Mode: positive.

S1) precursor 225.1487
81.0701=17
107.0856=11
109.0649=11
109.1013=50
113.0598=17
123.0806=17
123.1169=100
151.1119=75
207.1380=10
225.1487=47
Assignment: Ion formula C13H21O3+; adduct and structure open. (p = 1.00). It comes off at 187 s.
Peaks: 225.1487: C13H21O3+ (precursor); 207.1380: C13H19O2+; 151.1119: C10H15O+; 123.1169: C9H15+; 123.0806: C8H11O+; 113.0598: C6H9O2+; 109.1013: C8H13+; 109.0649: C7H9O+; 107.0856: C8H11+; 81.0701: C6H9+

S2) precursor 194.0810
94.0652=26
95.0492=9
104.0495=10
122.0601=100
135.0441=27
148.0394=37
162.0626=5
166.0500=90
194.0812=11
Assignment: Likely formula C10H11NO3 ([M+H]+, ion C10H12NO3+). Likely class: Benzene and substituted derivatives. (p = 0.92). It comes off at 176 s.
Peaks: 194.0812: C10H12NO3+ (precursor); 166.0500: C8H8NO3+; 148.0394: C8H6NO2+; 135.0441: C8H7O2+; 122.0601: C7H8NO+; 104.0495: C7H6N+; 95.0492: C6H7O+; 94.0652: C6H8N+

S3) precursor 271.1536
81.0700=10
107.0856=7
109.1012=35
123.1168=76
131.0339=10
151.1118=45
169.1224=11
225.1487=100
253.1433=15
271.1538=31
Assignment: Ion formula C14H23O5+; adduct and structure open. (p = 0.99). It comes off at 183 s.
Peaks: 271.1538: C14H23O5+ (precursor); 253.1433: C14H21O4+; 225.1487: C13H21O3+; 169.1224: C10H17O2+; 151.1118: C10H15O+; 131.0339: C5H7O4+; 123.1168: C9H15+; 109.1012: C8H13+; 107.0856: C8H11+; 81.0700: C6H9+

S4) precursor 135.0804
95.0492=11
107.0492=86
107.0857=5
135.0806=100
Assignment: Ion formula C9H11O+; adduct and structure open. Likely class: Phenol ethers. (p = 1.00). It comes off at 188 s.
Peaks: 135.0806: C9H11O+ (precursor); 107.0857: C8H11+; 107.0492: C7H7O+; 95.0492: C6H7O+

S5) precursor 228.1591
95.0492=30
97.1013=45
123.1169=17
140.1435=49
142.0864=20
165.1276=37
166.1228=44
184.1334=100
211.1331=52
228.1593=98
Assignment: Ion formula C12H22NO3+; adduct and structure open. (p = 1.00). It comes off at 177 s.
Peaks: 228.1593: C12H22NO3+ (precursor); 211.1331: C12H19O3+; 184.1334: C10H18NO2+; 166.1228: C10H16NO+; 165.1276: C11H17O+; 142.0864: C7H12NO2+; 140.1435: C9H18N+; 123.1169: C9H15+; 97.1013: C7H13+; 95.0492: C6H7O+

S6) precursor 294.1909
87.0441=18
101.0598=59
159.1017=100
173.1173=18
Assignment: Tentative composition C13H28NO6+. (p = 0.80). It comes off at 193 s.
Peaks: 173.1173: C9H17O3+; 159.1017: C8H15O3+; 101.0598: C5H9O2+; 87.0441: C4H7O2+

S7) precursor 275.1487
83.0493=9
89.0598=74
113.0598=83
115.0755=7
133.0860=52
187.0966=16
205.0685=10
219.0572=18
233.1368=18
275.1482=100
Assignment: Ion formula C13H23O6+; adduct and structure open. (p = 0.94). It comes off at 179 s.
Peaks: 275.1482: C13H23O6+ (precursor); 187.0966: C9H15O4+; 133.0860: C6H13O3+; 115.0755: C6H11O2+; 113.0598: C6H9O2+; 89.0598: C4H9O2+; 83.0493: C5H7O+

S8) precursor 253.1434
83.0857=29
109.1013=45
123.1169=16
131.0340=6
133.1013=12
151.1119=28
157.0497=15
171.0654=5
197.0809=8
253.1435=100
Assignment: Ion formula C14H21O4+; adduct and structure open. (p = 0.99). It comes off at 187 s.
Peaks: 253.1435: C14H21O4+ (precursor); 197.0809: C10H13O4+; 171.0654: C8H11O4+; 157.0497: C7H9O4+; 151.1119: C10H15O+; 133.1013: C10H13+; 131.0340: C5H7O4+; 123.1169: C9H15+; 109.1013: C8H13+; 83.0857: C6H11+

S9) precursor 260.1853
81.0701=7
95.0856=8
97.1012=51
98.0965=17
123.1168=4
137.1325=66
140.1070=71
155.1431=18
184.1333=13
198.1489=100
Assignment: Ion formula C13H26NO4+; adduct and structure open. (p = 0.99). It comes off at 176 s.
Peaks: 198.1489: C11H20NO2+; 184.1333: C10H18NO2+; 155.1431: C10H19O+; 140.1070: C8H14NO+; 137.1325: C10H17+; 123.1168: C9H15+; 98.0965: C6H12N+; 97.1012: C7H13+; 95.0856: C7H11+; 81.0701: C6H9+

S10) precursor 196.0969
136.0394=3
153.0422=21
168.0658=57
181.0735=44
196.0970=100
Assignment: Likely formula C10H13NO3 ([M+H]+, ion C10H14NO3+). Likely class: Benzene and substituted derivatives. (p = 0.99). It comes off at 193 s.
Peaks: 196.0970: C10H14NO3+ (precursor); 181.0735: C9H11NO3+•; 168.0658: C8H10NO3+; 153.0422: C7H7NO3+•; 136.0394: C7H6NO2+

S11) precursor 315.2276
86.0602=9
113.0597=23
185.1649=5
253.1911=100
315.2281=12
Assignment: Likely formula C16H30N2O4 ([M+H]+, ion C16H31N2O4+). (p = 0.91). It comes off at 186 s.
Peaks: 315.2281: C16H31N2O4+ (precursor); 253.1911: C14H25N2O2+; 185.1649: C10H21N2O+; 113.0597: C6H9O2+; 86.0602: C4H8NO+

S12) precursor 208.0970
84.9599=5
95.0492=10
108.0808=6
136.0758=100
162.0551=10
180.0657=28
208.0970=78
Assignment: Likely formula C11H13NO3 ([M+H]+, ion C11H14NO3+). (p = 0.74). It comes off at 192 s.
Chance of each structure for C11H13NO3 [M+H]+: ethyl 4-[formyl(methyl)amino]benzoate, CCOC(=O)c1ccc(N(C)C=O)cc1: 29%; ethyl N-(4-formylphenyl)-N-methylcarbamate, CCOC(=O)N(C)c1ccc(C=O)cc1: 4%; something else: 67%
Peaks: 208.0970: C11H14NO3+ (precursor); 180.0657: C9H10NO3+; 162.0551: C9H8NO2+; 136.0758: C8H10NO+; 108.0808: C7H10N+; 95.0492: C6H7O+

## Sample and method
Sample origin: Homo sapiens
Instrument: Q Exactive
Preparation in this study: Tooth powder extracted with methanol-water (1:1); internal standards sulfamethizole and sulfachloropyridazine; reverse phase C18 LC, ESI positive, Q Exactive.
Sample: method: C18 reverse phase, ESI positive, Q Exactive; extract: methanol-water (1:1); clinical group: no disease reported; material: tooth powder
Data set: phase2 1000 teeth
